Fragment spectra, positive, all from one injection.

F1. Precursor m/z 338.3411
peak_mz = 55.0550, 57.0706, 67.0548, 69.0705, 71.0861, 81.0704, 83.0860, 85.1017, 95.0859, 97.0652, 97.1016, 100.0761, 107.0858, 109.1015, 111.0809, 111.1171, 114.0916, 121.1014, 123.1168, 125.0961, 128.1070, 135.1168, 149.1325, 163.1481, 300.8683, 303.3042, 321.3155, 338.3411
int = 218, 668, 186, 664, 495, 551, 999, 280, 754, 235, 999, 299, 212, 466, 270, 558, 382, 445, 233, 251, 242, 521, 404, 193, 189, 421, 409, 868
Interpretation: Composition C22H44NO+; not identified further. Estimated probability 1.00. Elutes at 40.3 min.
Fragment ions: m/z 55.0550 C4H7+ | m/z 57.0706 C4H9+ | m/z 67.0548 C5H7+ | m/z 69.0705 C5H9+ | m/z 71.0861 C5H11+ | m/z 81.0704 C6H9+ | m/z 83.0860 C6H11+ | m/z 85.1017 C6H13+ | m/z 95.0859 C7H11+ | m/z 97.0652 C6H9O+ | m/z 97.1016 C7H13+ | m/z 100.0761 C5H10NO+ | m/z 107.0858 C8H11+ | m/z 109.1015 C8H13+ | m/z 111.0809 C7H11O+ | m/z 111.1171 C8H15+ | m/z 114.0916 C6H12NO+ | m/z 121.1014 C9H13+ | m/z 123.1168 C9H15+ | m/z 125.0961 C8H13O+ | m/z 128.1070 C7H14NO+ | m/z 135.1168 C10H15+ | m/z 149.1325 C11H17+ | m/z 163.1481 C12H19+ | m/z 321.3155 C22H41O+ (NH3 lost) | m/z 338.3411 C22H44NO+ precursor

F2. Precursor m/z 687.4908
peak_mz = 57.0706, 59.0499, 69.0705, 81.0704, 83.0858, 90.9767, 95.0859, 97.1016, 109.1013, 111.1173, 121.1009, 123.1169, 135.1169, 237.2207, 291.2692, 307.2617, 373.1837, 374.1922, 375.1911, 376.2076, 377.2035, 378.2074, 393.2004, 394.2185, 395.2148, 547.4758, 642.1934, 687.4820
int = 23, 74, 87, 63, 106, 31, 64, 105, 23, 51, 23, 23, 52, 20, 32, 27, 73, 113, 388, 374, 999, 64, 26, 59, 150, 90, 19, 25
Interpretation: Formula C37H63FN8OS ([M+H]+), rings plus double bonds: 10. No structure assigned. Elutes at 40.4 min.
Fragment ions: m/z 59.0499 C3H7O+ | m/z 69.0705 C5H9+ | m/z 81.0704 C6H9+ | m/z 83.0858 C6H11+ | m/z 95.0859 C7H11+ | m/z 97.1016 C7H13+ | m/z 111.1173 C8H15+ | m/z 135.1169 C10H15+ | m/z 373.1837 C23H22FN4+ | m/z 394.2185 C18H29FN7S+ | m/z 395.2148 C17H28FN8S+

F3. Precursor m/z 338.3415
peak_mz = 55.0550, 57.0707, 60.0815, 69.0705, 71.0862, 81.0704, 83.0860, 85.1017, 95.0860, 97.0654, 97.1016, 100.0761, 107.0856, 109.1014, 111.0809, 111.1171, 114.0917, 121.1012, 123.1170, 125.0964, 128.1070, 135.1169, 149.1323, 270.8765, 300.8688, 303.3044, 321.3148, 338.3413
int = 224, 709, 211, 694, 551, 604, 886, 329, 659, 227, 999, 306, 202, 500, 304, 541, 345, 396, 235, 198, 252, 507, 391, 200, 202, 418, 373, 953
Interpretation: Composition C22H44NO+; not identified further. Estimated probability 1.00. Elutes at 40.5 min.
Fragment ions: m/z 55.0550 C4H7+ | m/z 57.0707 C4H9+ | m/z 60.0815 C3H10N+ | m/z 69.0705 C5H9+ | m/z 71.0862 C5H11+ | m/z 81.0704 C6H9+ | m/z 83.0860 C6H11+ | m/z 85.1017 C6H13+ | m/z 95.0860 C7H11+ | m/z 97.0654 C6H9O+ | m/z 97.1016 C7H13+ | m/z 100.0761 C5H10NO+ | m/z 107.0856 C8H11+ | m/z 109.1014 C8H13+ | m/z 111.0809 C7H11O+ | m/z 111.1171 C8H15+ | m/z 114.0917 C6H12NO+ | m/z 121.1012 C9H13+ | m/z 123.1170 C9H15+ | m/z 125.0964 C8H13O+ | m/z 128.1070 C7H14NO+ | m/z 135.1169 C10H15+ | m/z 149.1323 C11H17+ | m/z 338.3413 C22H44NO+ precursor

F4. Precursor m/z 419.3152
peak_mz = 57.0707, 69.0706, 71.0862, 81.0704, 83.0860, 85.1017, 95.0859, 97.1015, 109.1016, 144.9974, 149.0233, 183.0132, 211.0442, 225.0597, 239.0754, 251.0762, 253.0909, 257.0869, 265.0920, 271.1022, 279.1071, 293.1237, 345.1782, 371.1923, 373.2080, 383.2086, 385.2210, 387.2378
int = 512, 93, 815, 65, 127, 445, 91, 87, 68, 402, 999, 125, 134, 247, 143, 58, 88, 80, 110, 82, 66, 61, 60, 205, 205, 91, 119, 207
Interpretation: C26H43O4+; most likely C26H42O4 as [M+H]+. No structure assigned. Estimated probability 0.92. Elutes at 40.6 min.
Candidates for C26H42O4 [M+H]+, with the chance of each: Maxacalcitol, C=C1C(=CC=C2CCCC3(C)C2CCC3C(C)OCCC(C)(C)O)CC(O)CC1O (0.35) | Diisononyl phthalate, CC(C)CCCCCCOC(=O)c1ccccc1C(=O)OCCCCCCC(C)C (0.09) | bis(4,5-dimethylheptyl) benzene-1,2-dicarboxylate, CCC(C)C(C)CCCOC(=O)c1ccccc1C(=O)OCCCC(C)C(C)CC (0.05) | Octyl decyl phthalate, CCCCCCCCCCOC(=O)c1ccccc1C(=O)OCCCCCCCC (0.05) | bis(4,6-dimethylheptyl) benzene-1,2-dicarboxylate, CC(C)CC(C)CCCOC(=O)c1ccccc1C(=O)OCCCC(C)CC(C)C (0.05) | something else (0.41)
Fragment ions: m/z 57.0707 C4H9+ | m/z 69.0706 C5H9+ | m/z 71.0862 C5H11+ | m/z 81.0704 C6H9+ | m/z 83.0860 C6H11+ | m/z 85.1017 C6H13+ | m/z 95.0859 C7H11+ | m/z 97.1015 C7H13+ | m/z 109.1016 C8H13+ | m/z 149.0233 C8H5O3+

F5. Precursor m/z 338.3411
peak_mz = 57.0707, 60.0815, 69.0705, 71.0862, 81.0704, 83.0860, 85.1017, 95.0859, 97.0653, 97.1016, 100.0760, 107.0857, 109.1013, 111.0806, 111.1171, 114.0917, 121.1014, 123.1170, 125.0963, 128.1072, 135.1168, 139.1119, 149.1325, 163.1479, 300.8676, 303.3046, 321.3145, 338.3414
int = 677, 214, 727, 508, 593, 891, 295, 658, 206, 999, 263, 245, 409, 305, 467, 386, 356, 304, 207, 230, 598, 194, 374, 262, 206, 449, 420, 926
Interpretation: C22H43NO, seen as [M+H]+: FA 22:1 amide. Elutes at 40.4 min.
Fragment ions: m/z 57.0707 C4H9+ | m/z 69.0705 C5H9+ | m/z 71.0862 C5H11+ | m/z 81.0704 C6H9+ | m/z 83.0860 C6H11+ | m/z 85.1017 C6H13+ | m/z 95.0859 C7H11+ | m/z 97.0653 C6H9O+ | m/z 97.1016 C7H13+ | m/z 100.0760 C5H10NO+ | m/z 107.0857 C8H11+ | m/z 109.1013 C8H13+ | m/z 111.0806 C7H11O+ | m/z 111.1171 C8H15+ | m/z 114.0917 C6H12NO+ | m/z 121.1014 C9H13+ | m/z 123.1170 C9H15+ | m/z 125.0963 C8H13O+ | m/z 128.1072 C7H14NO+ | m/z 135.1168 C10H15+ | m/z 139.1119 C9H15O+ | m/z 149.1325 C11H17+ | m/z 163.1479 C12H19+ | m/z 303.3046 C22H39+ (H2O + NH3 lost) | m/z 338.3414 C22H44NO+ precursor

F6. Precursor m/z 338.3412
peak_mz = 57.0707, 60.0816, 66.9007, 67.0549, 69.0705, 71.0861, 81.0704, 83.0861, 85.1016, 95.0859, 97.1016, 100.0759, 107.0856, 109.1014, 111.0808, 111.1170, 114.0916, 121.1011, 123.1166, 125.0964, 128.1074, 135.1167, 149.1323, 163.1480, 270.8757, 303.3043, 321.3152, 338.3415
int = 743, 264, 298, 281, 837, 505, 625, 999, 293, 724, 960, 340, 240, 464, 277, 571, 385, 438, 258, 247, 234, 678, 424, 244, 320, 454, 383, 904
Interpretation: Composition C22H44NO+; not identified further. Likely class: Fatty Acyls. Estimated probability 1.00. Elutes at 40.9 min.
Fragment ions: m/z 57.0707 C4H9+ | m/z 60.0816 C3H10N+ | m/z 67.0549 C5H7+ | m/z 69.0705 C5H9+ | m/z 71.0861 C5H11+ | m/z 81.0704 C6H9+ | m/z 83.0861 C6H11+ | m/z 85.1016 C6H13+ | m/z 95.0859 C7H11+ | m/z 97.1016 C7H13+ | m/z 100.0759 C5H10NO+ | m/z 107.0856 C8H11+ | m/z 109.1014 C8H13+ | m/z 111.0808 C7H11O+ | m/z 111.1170 C8H15+ | m/z 114.0916 C6H12NO+ | m/z 121.1011 C9H13+ | m/z 123.1166 C9H15+ | m/z 125.0964 C8H13O+ | m/z 128.1074 C7H14NO+ | m/z 135.1167 C10H15+ | m/z 149.1323 C11H17+ | m/z 163.1480 C12H19+ | m/z 321.3152 C22H41O+ (NH3 lost) | m/z 338.3415 C22H44NO+ precursor

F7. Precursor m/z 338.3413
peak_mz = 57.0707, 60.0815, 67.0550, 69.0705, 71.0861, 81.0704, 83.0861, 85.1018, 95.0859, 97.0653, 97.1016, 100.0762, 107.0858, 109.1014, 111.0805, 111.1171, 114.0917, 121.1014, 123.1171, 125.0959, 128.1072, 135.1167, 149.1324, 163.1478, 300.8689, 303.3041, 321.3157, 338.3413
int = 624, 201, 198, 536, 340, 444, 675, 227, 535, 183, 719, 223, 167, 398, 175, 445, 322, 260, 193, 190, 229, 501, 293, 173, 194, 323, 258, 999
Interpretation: Composition C22H44NO+; not identified further. Estimated probability 1.00. Elutes at 40.7 min.
Fragment ions: m/z 57.0707 C4H9+ | m/z 60.0815 C3H10N+ | m/z 67.0550 C5H7+ | m/z 69.0705 C5H9+ | m/z 71.0861 C5H11+ | m/z 81.0704 C6H9+ | m/z 83.0861 C6H11+ | m/z 85.1018 C6H13+ | m/z 95.0859 C7H11+ | m/z 97.0653 C6H9O+ | m/z 97.1016 C7H13+ | m/z 100.0762 C5H10NO+ | m/z 107.0858 C8H11+ | m/z 109.1014 C8H13+ | m/z 111.0805 C7H11O+ | m/z 111.1171 C8H15+ | m/z 114.0917 C6H12NO+ | m/z 121.1014 C9H13+ | m/z 123.1171 C9H15+ | m/z 125.0959 C8H13O+ | m/z 128.1072 C7H14NO+ | m/z 135.1167 C10H15+ | m/z 149.1324 C11H17+ | m/z 163.1478 C12H19+ | m/z 321.3157 C22H41O+ (NH3 lost) | m/z 338.3413 C22H44NO+ precursor

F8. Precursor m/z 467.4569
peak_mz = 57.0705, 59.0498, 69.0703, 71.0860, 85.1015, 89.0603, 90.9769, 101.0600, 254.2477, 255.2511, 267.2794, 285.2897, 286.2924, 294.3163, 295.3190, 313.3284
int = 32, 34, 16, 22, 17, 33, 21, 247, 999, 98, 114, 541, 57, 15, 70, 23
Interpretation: C29H59N2O2+; most likely C29H58N2O2 as [M+H]+. No structure assigned. Estimated probability 0.95. Elutes at 40.8 min.
Candidates for C29H58N2O2 [M+H]+, with the chance of each: CCCCCCCCCCCC(=O)N(C)CCCN(C)C(=O)CCCCCCCCCCC (in silico) (0.21) | something else (0.79)
Fragment ions: m/z 101.0600 C5H9O2+ | m/z 254.2477 C16H32NO+ | m/z 267.2794 C17H35N2+

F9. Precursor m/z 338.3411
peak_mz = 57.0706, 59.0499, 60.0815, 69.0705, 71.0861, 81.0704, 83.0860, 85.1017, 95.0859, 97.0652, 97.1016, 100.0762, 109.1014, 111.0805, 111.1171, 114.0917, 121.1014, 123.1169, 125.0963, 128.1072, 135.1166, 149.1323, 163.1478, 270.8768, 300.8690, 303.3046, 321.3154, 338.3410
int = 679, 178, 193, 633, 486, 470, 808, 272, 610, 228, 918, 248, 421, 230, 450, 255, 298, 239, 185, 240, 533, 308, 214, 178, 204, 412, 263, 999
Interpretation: Composition C22H44NO+; not identified further. Estimated probability 1.00. Elutes at 40.6 min.
Fragment ions: m/z 57.0706 C4H9+ | m/z 59.0499 C3H7O+ | m/z 60.0815 C3H10N+ | m/z 69.0705 C5H9+ | m/z 71.0861 C5H11+ | m/z 81.0704 C6H9+ | m/z 83.0860 C6H11+ | m/z 85.1017 C6H13+ | m/z 95.0859 C7H11+ | m/z 97.0652 C6H9O+ | m/z 97.1016 C7H13+ | m/z 100.0762 C5H10NO+ | m/z 109.1014 C8H13+ | m/z 111.0805 C7H11O+ | m/z 111.1171 C8H15+ | m/z 114.0917 C6H12NO+ | m/z 121.1014 C9H13+ | m/z 123.1169 C9H15+ | m/z 125.0963 C8H13O+ | m/z 128.1072 C7H14NO+ | m/z 135.1166 C10H15+ | m/z 149.1323 C11H17+ | m/z 163.1478 C12H19+ | m/z 303.3046 C22H39+ (H2O + NH3 lost) | m/z 321.3154 C22H41O+ (NH3 lost) | m/z 338.3410 C22H44NO+ precursor

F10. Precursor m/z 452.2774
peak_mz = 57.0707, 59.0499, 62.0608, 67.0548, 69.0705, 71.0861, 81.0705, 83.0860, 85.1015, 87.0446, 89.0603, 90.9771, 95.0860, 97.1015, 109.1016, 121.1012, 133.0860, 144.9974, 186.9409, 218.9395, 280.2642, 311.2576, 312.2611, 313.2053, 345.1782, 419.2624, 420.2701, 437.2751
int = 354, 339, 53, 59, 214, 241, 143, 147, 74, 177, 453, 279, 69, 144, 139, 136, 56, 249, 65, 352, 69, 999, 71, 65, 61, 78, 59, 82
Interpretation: Lipid: LPE 16:1 (C21H42NO7P, [M+H]+). Double-bond position and branching are not determined. Elutes at 40.9 min.
Fragment ions: m/z 57.0707 C4H9+ | m/z 59.0499 C3H7O+ | m/z 62.0608 C2H8NO+ | m/z 67.0548 C5H7+ | m/z 69.0705 C5H9+ | m/z 71.0861 C5H11+ | m/z 81.0705 C6H9+ | m/z 83.0860 C6H11+ | m/z 85.1015 C6H13+ | m/z 87.0446 C4H7O2+ | m/z 89.0603 C4H9O2+ | m/z 95.0860 C7H11+ | m/z 97.1015 C7H13+ | m/z 109.1016 C8H13+ | m/z 121.1012 C9H13+ | m/z 133.0860 C6H13O3+ | m/z 280.2642 C18H34NO+

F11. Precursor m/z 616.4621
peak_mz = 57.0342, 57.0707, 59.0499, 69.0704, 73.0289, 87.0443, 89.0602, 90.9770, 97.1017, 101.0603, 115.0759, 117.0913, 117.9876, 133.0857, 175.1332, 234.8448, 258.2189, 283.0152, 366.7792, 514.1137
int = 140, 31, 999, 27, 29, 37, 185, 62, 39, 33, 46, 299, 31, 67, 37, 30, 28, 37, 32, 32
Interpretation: PPG (10), CC(O)COC(C)COC(C)COC(C)COC(C)COC(C)COC(C)COC(C)COC(C)COC(C)CO or a close isomer (C30H62O11, [M+NH4]+). Estimated probability 0.94. Elutes at 40.8 min.
Candidates for C30H62O11 [M+NH4]+, with the chance of each: PPG (10), CC(O)COC(C)COC(C)COC(C)COC(C)COC(C)COC(C)COC(C)COC(C)COC(C)CO (0.29) | something else (0.71)
Fragment ions: m/z 57.0342 C3H5O+ | m/z 59.0499 C3H7O+ | m/z 89.0602 C4H9O2+ | m/z 115.0759 C6H11O2+ | m/z 117.0913 C6H13O2+ | m/z 133.0857 C6H13O3+

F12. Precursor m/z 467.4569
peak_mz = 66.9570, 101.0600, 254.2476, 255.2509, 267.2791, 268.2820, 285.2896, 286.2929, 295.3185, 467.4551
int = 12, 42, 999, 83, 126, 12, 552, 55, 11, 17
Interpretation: C29H59N2O2+; most likely C29H58N2O2 as [M+H]+. No structure assigned. Estimated probability 0.94. Elutes at 40.9 min.
Candidates for C29H58N2O2 [M+H]+, with the chance of each: CCCCCCCCCCCC(=O)N(C)CCCN(C)C(=O)CCCCCCCCCCC (in silico) (0.21) | something else (0.79)
Fragment ions: m/z 101.0600 C5H9O2+ | m/z 254.2476 C16H32NO+ | m/z 467.4551 C29H59N2O2+ precursor

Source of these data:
Organism or sample type: Bathymodiolus puteoserpentis
Mass spectrometer: Q Exactive
Preparation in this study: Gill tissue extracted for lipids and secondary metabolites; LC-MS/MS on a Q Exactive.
Material: gill tissue
Title: Bathymodiolus comp
